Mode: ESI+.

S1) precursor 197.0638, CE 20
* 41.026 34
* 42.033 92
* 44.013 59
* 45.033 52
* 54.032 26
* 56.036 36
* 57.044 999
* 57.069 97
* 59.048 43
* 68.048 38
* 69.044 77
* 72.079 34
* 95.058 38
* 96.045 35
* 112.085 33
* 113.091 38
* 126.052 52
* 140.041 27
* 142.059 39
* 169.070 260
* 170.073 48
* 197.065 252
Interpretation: Ion C7H9N4O3+, likely [M+H]+ of C7H8N4O3; structure open. Retention 5.4 min.
Possible structures for C7H8N4O3 [M+H]+ (probability): 1,3-dimethyluric acid, Cn1c(=O)c2[nH]c(=O)[nH]c2n(C)c1=O, p=0.44 | 1,9-dimethyluric acid, Cn1c(=O)[nH]c2c([nH]c(=O)n2C)c1=O, p=0.07 | CN1C(=O)NC2=NC(=O)N(C)C2C1=O, p=0.04 | none of these, p=0.45
Annotated peaks: 42.033: C2H4N+ | 44.013: CH2NO+ | 45.033: C2H5O+ | 57.044: C2H5N2+ | 57.069: C4H9+ | 59.048: C3H7O+ | 69.044: C3H5N2+ | 169.070: C6H9N4O2+ loss of CO | 197.065: precursor

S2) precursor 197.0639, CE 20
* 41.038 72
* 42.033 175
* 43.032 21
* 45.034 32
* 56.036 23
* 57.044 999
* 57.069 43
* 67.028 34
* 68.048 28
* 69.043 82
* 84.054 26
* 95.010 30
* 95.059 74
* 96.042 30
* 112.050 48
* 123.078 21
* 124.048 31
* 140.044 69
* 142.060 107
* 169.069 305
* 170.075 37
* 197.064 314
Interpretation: Ion C7H9N4O3+, likely [M+H]+ of C7H8N4O3; structure open. Retention 5.5 min.
Possible structures for C7H8N4O3 [M+H]+ (probability): 1,3-dimethyluric acid, Cn1c(=O)c2[nH]c(=O)[nH]c2n(C)c1=O, p=0.45 | 1,9-dimethyluric acid, Cn1c(=O)[nH]c2c([nH]c(=O)n2C)c1=O, p=0.07 | CN1C(=O)NC2=NC(=O)N(C)C2C1=O, p=0.04 | none of these, p=0.44
Annotated peaks: 41.038: C3H5+ | 42.033: C2H4N+ | 57.044: C2H5N2+ | 57.069: C4H9+ | 69.043: C3H5N2+ | 95.059: C5H7N2+ | 112.050: C4H6N3O+ loss of C3H3NO2 | 140.044: C5H6N3O2+ loss of C2H3NO | 142.060: C5H8N3O2+ loss of C2HNO | 169.069: C6H9N4O2+ loss of CO | 197.064: precursor

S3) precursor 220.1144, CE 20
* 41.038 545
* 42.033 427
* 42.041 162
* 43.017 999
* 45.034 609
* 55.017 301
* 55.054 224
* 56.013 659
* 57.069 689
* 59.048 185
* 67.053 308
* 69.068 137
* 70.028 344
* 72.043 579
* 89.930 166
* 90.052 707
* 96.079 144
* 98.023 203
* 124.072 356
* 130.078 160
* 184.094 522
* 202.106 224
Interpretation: Ion C9H18NO5+, likely [M+H]+ of C9H17NO5; structure open. Retention 5.5 min.
Possible structures for C9H17NO5 [M+H]+ (probability): pantothenic acid, CC(C)(CO)C(O)C(=O)NCCC(=O)O, p=0.22 | none of these, p=0.78
Annotated peaks: 41.038: C3H5+ | 42.033: C2H4N+ | 43.017: C2H3O+ | 45.034: C2H5O+ | 55.017: C3H3O+ | 55.054: C4H7+ | 56.013: C2H2NO+ | 57.069: C4H9+ | 59.048: C3H7O+ | 67.053: C5H7+ | 69.068: C5H9+ | 70.028: C3H4NO+ | 72.043: C3H6NO+ | 96.079: C6H10N+ | 98.023: C4H4NO2+ | 184.094: C9H14NO3+ loss of 2 H2O | 202.106: C9H16NO4+ loss of H2O

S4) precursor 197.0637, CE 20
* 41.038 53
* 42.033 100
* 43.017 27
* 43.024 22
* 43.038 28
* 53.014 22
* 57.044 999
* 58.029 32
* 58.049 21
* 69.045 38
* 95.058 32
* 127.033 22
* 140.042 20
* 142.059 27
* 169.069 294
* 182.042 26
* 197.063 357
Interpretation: Ion C7H9N4O3+, likely [M+H]+ of C7H8N4O3; structure open. Likely class: Imidazopyrimidines. Retention 5.5 min.
Possible structures for C7H8N4O3 [M+H]+ (probability): 1,3-dimethyluric acid, Cn1c(=O)c2[nH]c(=O)[nH]c2n(C)c1=O, p=0.44 | 1,9-dimethyluric acid, Cn1c(=O)[nH]c2c([nH]c(=O)n2C)c1=O, p=0.07 | CN1C(=O)NC2=NC(=O)N(C)C2C1=O, p=0.04 | none of these, p=0.45
Annotated peaks: 41.038: C3H5+ | 42.033: C2H4N+ | 57.044: C2H5N2+ | 169.069: C6H9N4O2+ loss of CO

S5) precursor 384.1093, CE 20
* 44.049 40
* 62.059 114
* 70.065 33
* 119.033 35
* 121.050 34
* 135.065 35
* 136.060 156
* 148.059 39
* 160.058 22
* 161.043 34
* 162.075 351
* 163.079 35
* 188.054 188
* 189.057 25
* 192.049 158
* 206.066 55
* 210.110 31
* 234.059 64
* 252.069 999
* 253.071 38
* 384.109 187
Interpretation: Best structure, with high confidence: S-N6-succinyladenosine, O=C(O)CC(Nc1ncnc2c1ncn2C1OC(CO)C(O)C1O)C(=O)O (C14H17N5O8, [M+H]+). Retention 5.5 min.
Possible structures for C14H17N5O8 [M+H]+ (probability): S-N6-succinyladenosine, O=C(O)CC(Nc1ncnc2c1ncn2C1OC(CO)C(O)C1O)C(=O)O, p=0.94 | none of these, p=0.06
Annotated peaks: 44.049: C2H6N+ | 62.059: C2H8NO+ | 384.109: precursor

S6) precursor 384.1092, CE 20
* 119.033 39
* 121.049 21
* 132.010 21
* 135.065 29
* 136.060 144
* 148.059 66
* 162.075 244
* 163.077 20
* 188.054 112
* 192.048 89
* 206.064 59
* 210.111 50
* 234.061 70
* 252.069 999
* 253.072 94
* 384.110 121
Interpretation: Best structure, with high confidence: S-N6-succinyladenosine, O=C(O)CC(Nc1ncnc2c1ncn2C1OC(CO)C(O)C1O)C(=O)O (C14H17N5O8, [M+H]+). Retention 5.5 min.
Possible structures for C14H17N5O8 [M+H]+ (probability): S-N6-succinyladenosine, O=C(O)CC(Nc1ncnc2c1ncn2C1OC(CO)C(O)C1O)C(=O)O, p=0.95 | none of these, p=0.05
Annotated peaks: 148.059: C5H10NO4+ | 210.111: C11H16NO3+ | 384.110: precursor

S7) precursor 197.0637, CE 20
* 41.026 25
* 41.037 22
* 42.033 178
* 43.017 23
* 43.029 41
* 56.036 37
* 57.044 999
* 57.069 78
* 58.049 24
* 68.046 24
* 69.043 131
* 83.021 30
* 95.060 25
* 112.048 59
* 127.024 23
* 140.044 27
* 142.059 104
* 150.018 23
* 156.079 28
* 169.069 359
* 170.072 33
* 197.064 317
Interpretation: Ion C7H9N4O3+, likely [M+H]+ of C7H8N4O3; structure open. Retention 5.5 min.
Possible structures for C7H8N4O3 [M+H]+ (probability): 1,3-dimethyluric acid, Cn1c(=O)c2[nH]c(=O)[nH]c2n(C)c1=O, p=0.45 | 1,9-dimethyluric acid, Cn1c(=O)[nH]c2c([nH]c(=O)n2C)c1=O, p=0.07 | CN1C(=O)NC2=NC(=O)N(C)C2C1=O, p=0.04 | none of these, p=0.44
Annotated peaks: 42.033: C2H4N+ | 57.044: C2H5N2+ | 57.069: C4H9+ | 69.043: C3H5N2+ | 142.059: C5H8N3O2+ loss of C2HNO | 169.069: C6H9N4O2+ loss of CO | 197.064: precursor

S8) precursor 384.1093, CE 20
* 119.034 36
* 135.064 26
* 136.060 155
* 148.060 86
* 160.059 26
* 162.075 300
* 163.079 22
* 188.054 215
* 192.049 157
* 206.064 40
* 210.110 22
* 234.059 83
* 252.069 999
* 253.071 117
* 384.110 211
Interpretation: Best structure, with high confidence: S-N6-succinyladenosine, O=C(O)CC(Nc1ncnc2c1ncn2C1OC(CO)C(O)C1O)C(=O)O (C14H17N5O8, [M+H]+). Retention 5.5 min.
Possible structures for C14H17N5O8 [M+H]+ (probability): S-N6-succinyladenosine, O=C(O)CC(Nc1ncnc2c1ncn2C1OC(CO)C(O)C1O)C(=O)O, p=0.96 | none of these, p=0.04

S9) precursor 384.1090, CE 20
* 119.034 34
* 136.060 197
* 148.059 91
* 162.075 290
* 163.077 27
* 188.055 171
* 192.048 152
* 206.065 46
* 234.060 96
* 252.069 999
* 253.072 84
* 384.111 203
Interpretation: Best structure, with high confidence: S-N6-succinyladenosine, O=C(O)CC(Nc1ncnc2c1ncn2C1OC(CO)C(O)C1O)C(=O)O (C14H17N5O8, [M+H]+). Likely class: Purine nucleosides. Retention 5.5 min.
Possible structures for C14H17N5O8 [M+H]+ (probability): S-N6-succinyladenosine, O=C(O)CC(Nc1ncnc2c1ncn2C1OC(CO)C(O)C1O)C(=O)O, p=0.96 | none of these, p=0.04

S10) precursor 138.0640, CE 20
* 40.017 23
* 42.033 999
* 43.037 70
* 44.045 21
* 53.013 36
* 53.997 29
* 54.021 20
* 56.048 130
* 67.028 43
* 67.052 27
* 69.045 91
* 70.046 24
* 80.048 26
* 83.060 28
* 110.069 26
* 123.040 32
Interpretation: The ion is C6H8N3O+. May be an in-source fragment. Retention 5.6 min.
Annotated peaks: 42.033: C2H4N+ loss of C4H4N2O | 56.048: C3H6N+ loss of C3H2N2O | 67.028: C3H3N2+ loss of C3H5NO | 69.045: C3H5N2+ loss of C3H3NO

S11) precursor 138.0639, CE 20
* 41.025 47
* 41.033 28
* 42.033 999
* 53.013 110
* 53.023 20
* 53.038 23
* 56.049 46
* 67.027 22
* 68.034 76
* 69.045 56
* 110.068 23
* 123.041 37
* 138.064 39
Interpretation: Ion C6H8N3O+, likely [M+H]+ of C6H7N3O; structure open. Retention 5.6 min.
Annotated peaks: 42.033: C2H4N+ loss of C4H4N2O | 53.013: C2HN2+ loss of C4H7NO | 56.049: C3H6N+ loss of C3H2N2O | 69.045: C3H5N2+ loss of C3H3NO | 138.064: precursor

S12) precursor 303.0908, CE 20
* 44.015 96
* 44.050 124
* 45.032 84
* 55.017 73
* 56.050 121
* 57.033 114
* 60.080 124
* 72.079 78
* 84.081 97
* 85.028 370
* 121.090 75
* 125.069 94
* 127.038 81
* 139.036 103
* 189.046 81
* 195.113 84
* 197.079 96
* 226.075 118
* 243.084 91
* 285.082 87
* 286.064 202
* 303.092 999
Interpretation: Ion C13H16N2NaO5+, likely [M+Na]+ of C13H16N2O5; structure open. Another ion of the same compound would help confirm this. Retention 5.6 min.
Annotated peaks: 44.050: C2H6N+ | 45.032: C2H5O+ | 56.050: C3H6N+ | 57.033: C3H5O+ | 60.080: C3H10N+ | 72.079: C4H10N+ | 84.081: C5H10N+ | 85.028: C4H5O2+ | 127.038: C6H7O3+ | 139.036: C5H8NaO3+ | 189.046: C4H10N2NaO5+ | 195.113: C10H15N2O2+ | 285.082: C13H14N2NaO4+ loss of H2O | 303.092: precursor

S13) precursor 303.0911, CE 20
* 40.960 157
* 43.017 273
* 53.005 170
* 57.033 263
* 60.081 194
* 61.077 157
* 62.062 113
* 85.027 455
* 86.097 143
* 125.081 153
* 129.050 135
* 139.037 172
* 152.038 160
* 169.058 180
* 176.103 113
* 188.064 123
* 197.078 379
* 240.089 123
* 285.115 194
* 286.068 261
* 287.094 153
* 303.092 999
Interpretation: Ion C13H16N2NaO5+, likely [M+Na]+ of C13H16N2O5; structure open. Another ion of the same compound would help confirm this. Retention 5.6 min.
Annotated peaks: 43.017: C2H3O+ | 57.033: C3H5O+ | 60.081: C3H10N+ | 61.077: C2H9N2+ | 86.097: C5H12N+ | 129.050: C4H10NaO3+ | 169.058: C5H10N2NaO3+ | 286.068: C13H13NNaO5+ loss of NH3 | 303.092: precursor

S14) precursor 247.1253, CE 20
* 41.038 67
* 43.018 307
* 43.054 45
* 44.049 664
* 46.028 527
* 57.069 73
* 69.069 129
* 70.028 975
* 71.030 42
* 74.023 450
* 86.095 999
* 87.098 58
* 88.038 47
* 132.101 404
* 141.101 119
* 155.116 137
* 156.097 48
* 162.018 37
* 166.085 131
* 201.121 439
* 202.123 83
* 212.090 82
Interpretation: Ion C10H19N2O5+, likely [M+H]+ of C10H18N2O5; structure open. Retention 5.6 min.
Possible structures for C10H18N2O5 [M+H]+ (probability): beta-Aspartylleucine, CC(C)CC(NC(=O)CC(N)C(=O)O)C(=O)O, p=0.35 | none of these, p=0.65
Annotated peaks: 41.038: C3H5+ | 43.018: C2H3O+ | 43.054: C3H7+ | 44.049: C2H6N+ | 46.028: CH4NO+ | 57.069: C4H9+ | 69.069: C5H9+ | 70.028: C3H4NO+ | 74.023: C2H4NO2+ | 86.095: C5H12N+ | 88.038: C3H6NO2+ | 132.101: C6H14NO2+ | 141.101: C7H13N2O+ | 155.116: C8H15N2O+ loss of C2H4O4 | 166.085: C9H12NO2+ loss of CH7NO3 | 201.121: C9H17N2O3+ loss of CH2O2 | 212.090: C10H14NO4+ loss of H2O + NH3

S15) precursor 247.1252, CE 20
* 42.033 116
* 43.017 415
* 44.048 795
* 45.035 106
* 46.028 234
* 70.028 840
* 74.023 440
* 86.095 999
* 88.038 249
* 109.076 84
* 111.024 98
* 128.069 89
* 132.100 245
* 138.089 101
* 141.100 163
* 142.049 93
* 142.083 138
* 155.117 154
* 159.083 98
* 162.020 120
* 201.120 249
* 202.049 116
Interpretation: Ion C10H19N2O5+, likely [M+H]+ of C10H18N2O5; structure open. Retention 5.6 min.
Possible structures for C10H18N2O5 [M+H]+ (probability): beta-Aspartylleucine, CC(C)CC(NC(=O)CC(N)C(=O)O)C(=O)O, p=0.35 | none of these, p=0.65
Annotated peaks: 42.033: C2H4N+ | 43.017: C2H3O+ | 44.048: C2H6N+ | 46.028: CH4NO+ | 70.028: C3H4NO+ | 74.023: C2H4NO2+ | 86.095: C5H12N+ | 88.038: C3H6NO2+ | 109.076: C6H9N2+ | 128.069: C6H10NO2+ | 132.100: C6H14NO2+ | 138.089: C8H12NO+ | 141.100: C7H13N2O+ | 142.049: C6H8NO3+ | 155.117: C8H15N2O+ loss of C2H4O4 | 201.120: C9H17N2O3+ loss of CH2O2

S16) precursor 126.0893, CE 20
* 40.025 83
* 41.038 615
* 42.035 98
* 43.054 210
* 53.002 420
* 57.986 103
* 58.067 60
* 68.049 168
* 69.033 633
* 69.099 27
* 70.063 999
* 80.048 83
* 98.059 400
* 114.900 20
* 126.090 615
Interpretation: The ion is C7H12NO+. May be an in-source fragment. Retention 5.7 min.
Annotated peaks: 41.038: C3H5+ loss of C4H7NO | 42.035: C2H4N+ loss of C5H8O | 43.054: C3H7+ loss of C4H5NO | 53.002: C3HO+ loss of C4H11N | 68.049: C4H6N+ loss of C3H6O | 69.033: C4H5O+ loss of C3H7N | 70.063: C4H8N+ loss of C3H4O | 80.048: C5H6N+ loss of C2H6O | 98.059: C5H8NO+ loss of C2H4 | 126.090: precursor

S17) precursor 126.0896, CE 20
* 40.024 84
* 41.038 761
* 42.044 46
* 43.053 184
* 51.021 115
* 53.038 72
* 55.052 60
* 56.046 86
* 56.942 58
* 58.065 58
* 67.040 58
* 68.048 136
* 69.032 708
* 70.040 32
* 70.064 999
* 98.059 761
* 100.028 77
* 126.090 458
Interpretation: The ion is C7H12NO+. May be an in-source fragment. Retention 5.7 min.
Annotated peaks: 41.038: C3H5+ loss of C4H7NO | 43.053: C3H7+ loss of C4H5NO | 51.021: C4H3+ loss of C3H9NO | 53.038: C4H5+ loss of C3H7NO | 58.065: C3H8N+ loss of C4H4O | 68.048: C4H6N+ loss of C3H6O | 69.032: C4H5O+ loss of C3H7N | 70.064: C4H8N+ loss of C3H4O | 98.059: C5H8NO+ loss of C2H4 | 126.090: precursor

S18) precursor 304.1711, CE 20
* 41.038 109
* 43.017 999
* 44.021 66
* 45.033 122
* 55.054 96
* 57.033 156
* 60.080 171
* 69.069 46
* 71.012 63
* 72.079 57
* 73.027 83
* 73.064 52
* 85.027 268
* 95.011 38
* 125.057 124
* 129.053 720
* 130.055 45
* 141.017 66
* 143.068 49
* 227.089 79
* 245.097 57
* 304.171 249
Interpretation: The ion is C14H26NO6+. Retention 5.7 min.
Annotated peaks: 41.038: C3H5+ | 43.017: C2H3O+ | 45.033: C2H5O+ | 55.054: C4H7+ | 57.033: C3H5O+ | 60.080: C3H10N+ | 69.069: C5H9+ | 71.012: C3H3O2+ | 72.079: C4H10N+ | 73.027: C3H5O2+ | 73.064: C4H9O+ | 85.027: C4H5O2+ | 129.053: C6H9O3+ | 141.017: C6H5O4+ | 143.068: C7H11O3+ | 227.089: C11H15O5+ loss of C3H11NO | 304.171: precursor

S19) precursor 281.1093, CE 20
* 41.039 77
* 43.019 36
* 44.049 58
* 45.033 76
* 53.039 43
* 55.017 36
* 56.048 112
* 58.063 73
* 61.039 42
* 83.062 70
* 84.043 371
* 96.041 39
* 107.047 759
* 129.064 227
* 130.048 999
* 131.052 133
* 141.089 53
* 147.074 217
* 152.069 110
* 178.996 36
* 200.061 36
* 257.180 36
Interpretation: Ion C13H17N2O5+, likely [M+H]+ of C13H16N2O5; structure open. Retention 5.7 min.
Possible structures for C13H16N2O5 [M+H]+ (probability): NC(=O)CCC(NC(=O)Cc1ccc(O)cc1)C(=O)O (in silico), p=0.21 | 3-hydroxyphenylacetoylglutamine, NC(=O)CCC(NC(=O)Cc1cccc(O)c1)C(=O)O, p=0.08 | none of these, p=0.71
Annotated peaks: 41.039: C3H5+ | 44.049: C2H6N+ | 45.033: C2H5O+ | 53.039: C4H5+ | 56.048: C3H6N+ | 58.063: C3H8N+ | 83.062: C4H7N2+ | 84.043: C4H6NO+ | 107.047: C7H7O+ | 129.064: C5H9N2O2+ | 130.048: C5H8NO3+ | 141.089: C8H13O2+ | 147.074: C5H11N2O3+ | 152.069: C8H10NO2+

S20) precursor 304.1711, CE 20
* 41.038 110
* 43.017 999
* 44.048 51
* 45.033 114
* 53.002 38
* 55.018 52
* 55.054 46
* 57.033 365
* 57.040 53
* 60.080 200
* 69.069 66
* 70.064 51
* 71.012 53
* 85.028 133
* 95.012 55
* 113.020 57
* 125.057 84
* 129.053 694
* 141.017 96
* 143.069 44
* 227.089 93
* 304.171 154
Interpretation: The ion is C14H26NO6+. Retention 5.7 min.
Annotated peaks: 41.038: C3H5+ | 43.017: C2H3O+ | 44.048: C2H6N+ | 45.033: C2H5O+ | 55.018: C3H3O+ | 55.054: C4H7+ | 57.033: C3H5O+ | 60.080: C3H10N+ | 69.069: C5H9+ | 70.064: C4H8N+ | 71.012: C3H3O2+ | 85.028: C4H5O2+ | 95.012: C5H3O2+ | 125.057: C7H9O2+ | 129.053: C6H9O3+ | 141.017: C6H5O4+ | 143.069: C7H11O3+ | 227.089: C11H15O5+ loss of C3H11NO | 304.171: precursor

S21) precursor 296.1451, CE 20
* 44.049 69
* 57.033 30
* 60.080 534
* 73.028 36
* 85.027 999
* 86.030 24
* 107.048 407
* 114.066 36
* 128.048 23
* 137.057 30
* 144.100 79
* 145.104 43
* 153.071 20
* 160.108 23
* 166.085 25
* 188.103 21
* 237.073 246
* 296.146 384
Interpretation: The ion is C15H22NO5+. Likely class: Fatty Acyls. Retention 5.7 min.
Possible structures for C15H21NO5 [M+H]+ (probability): 4-hydroxyphenylacetoylcarnitine, C[N+](C)(C)CC(CC(=O)[O-])OC(=O)Cc1ccc(O)cc1, p=0.28 | C[N+](C)(C)CC(CC(=O)[O-])OC(=O)Cc1cccc(O)c1 (in silico), p=0.03 | none of these, p=0.69
Annotated peaks: 44.049: C2H6N+ | 60.080: C3H10N+ | 85.027: C4H5O2+ | 107.048: C7H7O+ | 144.100: C7H14NO2+ | 237.073: C12H13O5+ loss of C3H9N | 296.146: precursor

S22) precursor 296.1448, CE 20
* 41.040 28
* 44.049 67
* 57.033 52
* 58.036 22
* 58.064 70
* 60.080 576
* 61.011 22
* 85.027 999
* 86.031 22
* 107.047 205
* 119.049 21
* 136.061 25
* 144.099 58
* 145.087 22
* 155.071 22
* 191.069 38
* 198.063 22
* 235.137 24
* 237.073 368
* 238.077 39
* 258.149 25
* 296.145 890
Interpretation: The ion is C15H22NO5+. Retention 5.7 min.
Possible structures for C15H21NO5 [M+H]+ (probability): 4-hydroxyphenylacetoylcarnitine, C[N+](C)(C)CC(CC(=O)[O-])OC(=O)Cc1ccc(O)cc1, p=0.28 | C[N+](C)(C)CC(CC(=O)[O-])OC(=O)Cc1cccc(O)c1 (in silico), p=0.03 | none of these, p=0.69
Annotated peaks: 44.049: C2H6N+ | 57.033: C3H5O+ | 58.064: C3H8N+ | 60.080: C3H10N+ | 85.027: C4H5O2+ | 107.047: C7H7O+ | 237.073: C12H13O5+ loss of C3H9N | 296.145: precursor

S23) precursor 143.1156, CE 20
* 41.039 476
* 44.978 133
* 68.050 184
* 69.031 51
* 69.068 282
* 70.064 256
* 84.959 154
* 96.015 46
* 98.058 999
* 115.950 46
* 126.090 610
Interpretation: Tentative composition C7H15N2O+. Retention 5.7 min.
Annotated peaks: 41.039: C3H5+ | 68.050: C4H6N+ loss of C3H9NO | 69.068: C5H9+ loss of C2H6N2O | 70.064: C4H8N+ loss of C3H7NO | 98.058: C5H8NO+ loss of C2H7N | 126.090: C7H12NO+ loss of NH3

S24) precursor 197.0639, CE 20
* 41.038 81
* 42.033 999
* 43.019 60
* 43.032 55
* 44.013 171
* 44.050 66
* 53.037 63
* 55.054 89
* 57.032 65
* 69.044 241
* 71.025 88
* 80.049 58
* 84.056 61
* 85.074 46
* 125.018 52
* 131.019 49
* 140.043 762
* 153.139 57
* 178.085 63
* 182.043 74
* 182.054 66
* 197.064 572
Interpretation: Ion C7H9N4O3+, likely [M+H]+ of C7H8N4O3; structure open. Retention 5.8 min.
Possible structures for C7H8N4O3 [M+H]+ (probability): 1,7-dimethyluric acid, Cn1c(=O)[nH]c2[nH]c(=O)n(C)c2c1=O, p=0.48 | 1,9-dimethyluric acid, Cn1c(=O)[nH]c2c([nH]c(=O)n2C)c1=O, p=0.05 | none of these, p=0.47
Annotated peaks: 41.038: C3H5+ | 42.033: C2H4N+ | 43.019: C2H3O+ | 44.013: CH2NO+ | 44.050: C2H6N+ | 53.037: C4H5+ | 55.054: C4H7+ | 57.032: C3H5O+ | 69.044: C3H5N2+ | 71.025: C2H3N2O+ | 80.049: C5H6N+ | 85.074: C4H9N2+ | 140.043: C5H6N3O2+ loss of C2H3NO | 197.064: precursor

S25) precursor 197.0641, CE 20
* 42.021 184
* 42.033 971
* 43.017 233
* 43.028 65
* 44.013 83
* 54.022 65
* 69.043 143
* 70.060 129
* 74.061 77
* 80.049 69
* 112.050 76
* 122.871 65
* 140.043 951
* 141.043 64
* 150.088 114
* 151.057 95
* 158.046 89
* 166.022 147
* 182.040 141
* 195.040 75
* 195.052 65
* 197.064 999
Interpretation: Ion C7H9N4O3+, likely [M+H]+ of C7H8N4O3; structure open. Retention 5.8 min.
Possible structures for C7H8N4O3 [M+H]+ (probability): 1,7-dimethyluric acid, Cn1c(=O)[nH]c2[nH]c(=O)n(C)c2c1=O, p=0.48 | 1,9-dimethyluric acid, Cn1c(=O)[nH]c2c([nH]c(=O)n2C)c1=O, p=0.05 | none of these, p=0.47
Annotated peaks: 42.033: C2H4N+ | 43.017: C2H3O+ | 44.013: CH2NO+ | 69.043: C3H5N2+ | 80.049: C5H6N+ | 112.050: C4H6N3O+ loss of C3H3NO2 | 140.043: C5H6N3O2+ loss of C2H3NO | 166.022: C6H4N3O3+ loss of CH5N | 197.064: precursor

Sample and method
Species: Homo sapiens
Mass spectrometer: Bruker TIMS tof MS
Material: urine
Extract: untreated raw urine
This injection: factor: Metabolite peak Area; chromatography: Reversed phase; Bruker Intensity Solo 1.8 C18-2 (2.1 × 100 mm 1.8 μm 90 Å); sample source: Urine
Dataset: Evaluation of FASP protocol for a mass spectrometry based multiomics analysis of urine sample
